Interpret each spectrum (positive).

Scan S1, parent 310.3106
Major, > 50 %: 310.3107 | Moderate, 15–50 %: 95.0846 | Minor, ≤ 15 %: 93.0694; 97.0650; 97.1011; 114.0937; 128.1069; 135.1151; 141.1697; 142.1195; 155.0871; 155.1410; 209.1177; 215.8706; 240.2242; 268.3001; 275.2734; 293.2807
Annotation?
Ion formula C20H40NO+; adduct and structure open. Observed at 466 s.
Fragment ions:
  m/z 310.3107 C20H40NO+ precursor
  m/z 293.2807 C20H37O+
  m/z 275.2734 C20H35+
  m/z 155.1410 C10H19O+
  m/z 135.1151 C10H15+
  m/z 128.1069 C7H14NO+
  m/z 97.1011 C7H13+
  m/z 97.0650 C6H9O+
  m/z 95.0846 C7H11+
  m/z 93.0694 C7H9+

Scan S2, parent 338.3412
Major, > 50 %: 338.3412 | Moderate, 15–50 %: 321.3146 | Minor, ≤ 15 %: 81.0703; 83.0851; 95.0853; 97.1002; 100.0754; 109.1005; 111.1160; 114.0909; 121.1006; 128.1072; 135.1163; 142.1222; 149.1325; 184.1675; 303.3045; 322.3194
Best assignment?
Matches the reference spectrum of FA 22:1 amide: C22H43NO, ion [M+H]+. Double-bond position and branching are not determined. Compound class: fatty acid amide. Observed at 500 s.
Fragment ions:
  m/z 338.3412 C22H44NO+ precursor
  m/z 321.3146 C22H41O+
  m/z 303.3045 C22H39+
  m/z 184.1675 C11H22NO+
  m/z 149.1325 C11H17+
  m/z 142.1222 C8H16NO+
  m/z 135.1163 C10H15+
  m/z 128.1072 C7H14NO+
  m/z 121.1006 C9H13+
  m/z 114.0909 C6H12NO+
  m/z 111.1160 C8H15+
  m/z 109.1005 C8H13+
  m/z 100.0754 C5H10NO+
  m/z 97.1002 C7H13+
  m/z 95.0853 C7H11+
  m/z 83.0851 C6H11+
  m/z 81.0703 C6H9+

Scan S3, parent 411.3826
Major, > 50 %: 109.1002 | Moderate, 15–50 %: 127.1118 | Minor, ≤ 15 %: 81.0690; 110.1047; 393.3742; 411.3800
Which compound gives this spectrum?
Ion formula C26H51O3+; adduct and structure open. Likely class: Fatty Acyls. Observed at 501 s.
Fragment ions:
  m/z 411.3800 C26H51O3+ precursor
  m/z 127.1118 C8H15O+
  m/z 109.1002 C8H13+
  m/z 81.0690 C6H9+

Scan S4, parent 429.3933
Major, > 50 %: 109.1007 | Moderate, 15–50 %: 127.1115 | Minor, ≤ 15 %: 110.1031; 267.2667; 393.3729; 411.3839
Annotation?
Likely formula C26H52O4 ([M+H]+, ion C26H53O4+). Likely class: Fatty Acyls. Observed at 501 s.
Fragment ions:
  m/z 127.1115 C8H15O+
  m/z 109.1007 C8H13+

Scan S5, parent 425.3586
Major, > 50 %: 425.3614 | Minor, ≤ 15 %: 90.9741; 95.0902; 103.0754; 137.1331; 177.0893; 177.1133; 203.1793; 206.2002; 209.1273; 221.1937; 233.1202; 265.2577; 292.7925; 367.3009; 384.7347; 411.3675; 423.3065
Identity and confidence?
Unassigned. Observed at 513 s.

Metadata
Organism or sample type: Homo sapiens
Instrument: maXis
Study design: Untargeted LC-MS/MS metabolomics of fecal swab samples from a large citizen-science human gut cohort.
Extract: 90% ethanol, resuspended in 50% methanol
Clinical group: healthy
Material: feces
Title: AmericanGut3K dataset
